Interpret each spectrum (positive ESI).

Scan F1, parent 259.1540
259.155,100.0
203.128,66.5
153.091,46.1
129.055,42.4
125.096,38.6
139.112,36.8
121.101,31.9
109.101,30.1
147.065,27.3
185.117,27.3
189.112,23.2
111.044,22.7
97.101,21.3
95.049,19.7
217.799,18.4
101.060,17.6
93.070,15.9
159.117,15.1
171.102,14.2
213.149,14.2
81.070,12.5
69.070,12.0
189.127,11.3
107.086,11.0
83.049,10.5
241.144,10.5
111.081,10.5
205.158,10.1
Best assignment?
Ion formula C13H23O5+; adduct and structure open. Confidence 0.93. Observed at 12.9 min.
Peaks: 69.070 = C5H9+ (loss of C8H14O5); 81.070 = C6H9+ (loss of C7H14O5); 83.049 = C5H7O+ (loss of C8H16O4); 93.070 = C7H9+ (loss of C6H14O5); 95.049 = C6H7O+ (loss of C7H16O4); 97.101 = C7H13+ (loss of C6H10O5); 101.060 = C5H9O2+ (loss of C8H14O3); 107.086 = C8H11+ (loss of C5H12O5); 109.101 = C8H13+ (loss of C5H10O5); 111.044 = C6H7O2+ (loss of C7H16O3); 111.081 = C7H11O+ (loss of C6H12O4); 125.096 = C8H13O+ (loss of C5H10O4); 129.055 = C6H9O3+ (loss of C7H14O2); 139.112 = C9H15O+ (loss of C4H8O4); 147.065 = C6H11O4+ (loss of C7H12O); 153.091 = C9H13O2+ (loss of C4H10O3); 159.117 = C12H15+ (loss of CH8O5); 171.102 = C9H15O3+ (loss of C4H8O2); 185.117 = C10H17O3+ (loss of C3H6O2); 189.112 = C9H17O4+ (loss of C4H6O); 203.128 = C10H19O4+ (loss of C3H4O); 213.149 = C12H21O3+ (loss of CH2O2); 241.144 = C13H21O4+ (loss of H2O); 259.155 = precursor

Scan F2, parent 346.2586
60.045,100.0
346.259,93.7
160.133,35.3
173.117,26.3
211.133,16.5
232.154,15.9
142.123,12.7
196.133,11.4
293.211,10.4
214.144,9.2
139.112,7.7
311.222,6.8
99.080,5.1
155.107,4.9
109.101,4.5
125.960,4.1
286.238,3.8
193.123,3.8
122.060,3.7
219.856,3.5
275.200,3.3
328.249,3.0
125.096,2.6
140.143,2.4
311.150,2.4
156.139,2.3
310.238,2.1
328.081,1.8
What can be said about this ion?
Formula C18H35NO5 ([M+H]+), rings plus double bonds: 2. No structure assigned. Observed at 13.1 min.
Peaks: 60.045 = C2H6NO+; 99.080 = C6H11O+; 109.101 = C8H13+; 139.112 = C9H15O+; 142.123 = C8H16NO+; 155.107 = C9H15O2+ (loss of C9H21NO3); 160.133 = C8H18NO2+ (loss of C10H18O3); 173.117 = C9H17O3+ (loss of C9H19NO2); 214.144 = C11H20NO3+ (loss of C7H16O2); 232.154 = C11H22NO4+ (loss of C7H14O); 293.211 = C18H29O3+ (loss of 2 H2O + NH3); 311.222 = C18H31O4+ (loss of H2O + NH3); 346.259 = precursor

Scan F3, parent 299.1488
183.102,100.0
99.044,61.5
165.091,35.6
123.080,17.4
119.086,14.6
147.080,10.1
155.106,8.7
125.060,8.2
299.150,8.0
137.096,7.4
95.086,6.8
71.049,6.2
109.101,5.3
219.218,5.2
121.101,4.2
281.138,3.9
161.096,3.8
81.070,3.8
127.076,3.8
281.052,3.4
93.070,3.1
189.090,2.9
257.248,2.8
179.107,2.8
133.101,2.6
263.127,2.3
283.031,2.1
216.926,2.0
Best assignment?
Likely formula C15H22O6 ([M+H]+, ion C15H23O6+). Confidence 0.91. Observed at 13.0 min.
Peaks: 71.049 = C4H7O+; 95.086 = C7H11+; 99.044 = C5H7O2+; 109.101 = C8H13+ (loss of C7H10O6); 119.086 = C9H11+ (loss of C6H12O6); 123.080 = C8H11O+ (loss of C7H12O5); 125.060 = C7H9O2+ (loss of C8H14O4); 137.096 = C9H13O+ (loss of C6H10O5); 147.080 = C10H11O+ (loss of C5H12O5); 155.106 = C9H15O2+ (loss of C6H8O4); 165.091 = C10H13O2+ (loss of C5H10O4); 183.102 = C10H15O3+ (loss of C5H8O3); 299.150 = precursor

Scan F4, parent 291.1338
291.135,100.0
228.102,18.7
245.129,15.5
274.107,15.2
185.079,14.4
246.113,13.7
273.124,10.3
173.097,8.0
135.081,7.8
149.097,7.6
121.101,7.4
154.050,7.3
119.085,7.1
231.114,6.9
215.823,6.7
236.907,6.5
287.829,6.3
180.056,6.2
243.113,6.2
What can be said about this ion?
Ion formula C15H19N2O4+; adduct and structure open. Confidence 0.98. Observed at 12.9 min.
Possible structures for C15H18N2O4 [M+H]+ (probability): 3-[7-(2,5-dioxopyrrol-3-yl)heptyl]pyrrole-2,5-dione, O=C1C=C(CCCCCCCC2=CC(=O)NC2=O)C(=O)N1: 17%; other: 83%
Peaks: 119.085 = C9H11+ (loss of C6H8N2O4); 135.081 = C9H11O+ (loss of C6H8N2O3); 149.097 = C10H13O+ (loss of C5H6N2O3); 154.050 = C7H8NO3+ (loss of C8H11NO); 173.097 = C12H13O+ (loss of C3H6N2O3); 180.056 = C13H8O+•; 228.102 = C14H14NO2+ (loss of CH5NO2); 243.113 = C14H15N2O2+ (loss of CH4O2); 245.129 = C14H17N2O2+ (loss of CH2O2); 246.113 = C14H16NO3+ (loss of CH3NO); 273.124 = C15H17N2O3+ (loss of H2O); 274.107 = C15H16NO4+ (loss of NH3); 291.135 = precursor

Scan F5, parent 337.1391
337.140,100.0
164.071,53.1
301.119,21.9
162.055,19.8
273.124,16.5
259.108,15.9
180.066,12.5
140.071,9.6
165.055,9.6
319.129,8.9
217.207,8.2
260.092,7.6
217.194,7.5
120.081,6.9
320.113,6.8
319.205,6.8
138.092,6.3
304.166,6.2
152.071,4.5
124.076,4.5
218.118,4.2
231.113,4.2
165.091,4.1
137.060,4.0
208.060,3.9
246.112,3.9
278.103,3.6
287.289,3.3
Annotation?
Tentative composition C16H21N2O6+. Confidence 0.79. Observed at 13.0 min.
Peaks: 120.081 = C8H10N+; 124.076 = C7H10NO+; 137.060 = C8H9O2+; 138.092 = C8H12NO+ (loss of C8H9NO5); 140.071 = C7H10NO2+ (loss of C9H11NO4); 152.071 = C8H10NO2+ (loss of C8H11NO4); 162.055 = C9H8NO2+ (loss of C7H13NO4); 164.071 = C9H10NO2+ (loss of C7H11NO4); 165.055 = C9H9O3+ (loss of C7H12N2O3); 165.091 = C10H13O2+ (loss of C6H8N2O4); 180.066 = C9H10NO3+ (loss of C7H11NO3); 208.060 = C10H10NO4+ (loss of C6H11NO2); 218.118 = C13H16NO2+ (loss of C3H5NO4); 231.113 = C13H15N2O2+ (loss of C3H6O4); 246.112 = C14H16NO3+ (loss of C2H5NO3); 259.108 = C14H15N2O3+ (loss of C2H6O3); 260.092 = C14H14NO4+ (loss of C2H7NO2); 273.124 = C15H17N2O3+ (loss of CH2O2 + H2O); 278.103 = C14H16NO5+ (loss of C2H5NO); 301.119 = C16H17N2O4+ (loss of 2 H2O); 319.129 = C16H19N2O5+ (loss of H2O); 320.113 = C16H18NO6+ (loss of NH3); 337.140 = precursor

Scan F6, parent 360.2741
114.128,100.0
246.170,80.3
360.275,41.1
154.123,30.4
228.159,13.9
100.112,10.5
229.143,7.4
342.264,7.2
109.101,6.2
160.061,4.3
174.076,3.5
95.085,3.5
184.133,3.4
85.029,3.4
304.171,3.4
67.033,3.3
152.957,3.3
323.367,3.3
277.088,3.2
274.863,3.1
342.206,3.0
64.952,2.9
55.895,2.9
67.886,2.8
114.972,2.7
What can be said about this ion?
Likely formula C19H37NO5 ([M+H]+, ion C19H38NO5+). Confidence 0.83. Observed at 13.0 min.
Peaks: 100.112 = C6H14N+; 109.101 = C8H13+; 114.128 = C7H16N+; 154.123 = C9H16NO+; 160.061 = C6H10NO4+; 228.159 = C12H22NO3+ (loss of C7H16O2); 229.143 = C12H21O4+ (loss of C7H17NO); 246.170 = C12H24NO4+ (loss of C7H14O); 342.264 = C19H36NO4+ (loss of H2O); 360.275 = precursor

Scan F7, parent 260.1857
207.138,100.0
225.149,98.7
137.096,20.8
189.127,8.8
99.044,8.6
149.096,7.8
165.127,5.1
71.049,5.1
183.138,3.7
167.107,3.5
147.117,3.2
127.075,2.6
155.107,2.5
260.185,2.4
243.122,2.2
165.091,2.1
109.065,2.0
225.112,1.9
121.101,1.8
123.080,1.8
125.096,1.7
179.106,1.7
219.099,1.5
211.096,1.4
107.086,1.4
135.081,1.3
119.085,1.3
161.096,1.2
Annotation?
Likely formula C13H22O4 ([M+NH4]+, ion C13H26NO4+). Confidence 0.98. Observed at 13.1 min.
Peaks: 71.049 = C4H7O+ (loss of C9H19NO3); 99.044 = C5H7O2+ (loss of C8H19NO2); 137.096 = C9H13O+ (loss of C4H13NO3); 149.096 = C10H13O+ (loss of C3H13NO3); 165.127 = C11H17O+ (loss of C2H9NO3); 189.127 = C13H17O+ (loss of H9NO3); 207.138 = C13H19O2+ (loss of 2 H2O + NH3); 225.149 = C13H21O3+ (loss of H2O + NH3); 260.185 = precursor

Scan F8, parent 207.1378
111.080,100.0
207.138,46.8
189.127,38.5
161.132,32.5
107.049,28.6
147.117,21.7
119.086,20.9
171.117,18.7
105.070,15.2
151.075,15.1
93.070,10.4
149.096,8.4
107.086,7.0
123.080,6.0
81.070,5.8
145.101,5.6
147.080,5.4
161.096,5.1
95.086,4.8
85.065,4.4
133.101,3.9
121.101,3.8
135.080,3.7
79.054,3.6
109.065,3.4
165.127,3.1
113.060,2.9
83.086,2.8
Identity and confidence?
Ion formula C13H19O2+; adduct and structure open. Confidence 1.00. Co-elutes with F7, which gives this ion as a fragment: possibly formed in the source. Observed at 13.0 min.
Peaks: 81.070 = C6H9+ (loss of C7H10O2); 85.065 = C5H9O+ (loss of C8H10O); 93.070 = C7H9+ (loss of C6H10O2); 95.086 = C7H11+ (loss of C6H8O2); 105.070 = C8H9+ (loss of C5H10O2); 107.049 = C7H7O+ (loss of C6H12O); 107.086 = C8H11+ (loss of C5H8O2); 111.080 = C7H11O+ (loss of C6H8O); 119.086 = C9H11+ (loss of C4H8O2); 123.080 = C8H11O+ (loss of C5H8O); 145.101 = C11H13+ (loss of C2H6O2); 147.080 = C10H11O+ (loss of C3H8O); 147.117 = C11H15+ (loss of C2H4O2); 149.096 = C10H13O+ (loss of C3H6O); 151.075 = C9H11O2+ (loss of C4H8); 161.096 = C11H13O+ (loss of C2H6O); 161.132 = C12H17+ (loss of CH2O2); 171.117 = C13H15+ (loss of 2 H2O); 189.127 = C13H17O+ (loss of H2O); 207.138 = precursor

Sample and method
Listed for the study as a whole: Synechococcus, environmental samples
MS platform: Q Exactive HF
Study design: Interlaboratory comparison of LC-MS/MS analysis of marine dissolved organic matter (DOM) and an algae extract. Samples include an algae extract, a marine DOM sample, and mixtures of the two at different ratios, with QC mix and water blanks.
Preparation in this study: Extracts analysed by reversed-phase LC-MS/MS on a Q Exactive HF in positive mode; triplicate injections.
Sample: method: positive mode LC-MS/MS, Q Exactive HF; material: algae extract
Project: DOM Interlab-LCMS 2021 - Lab24
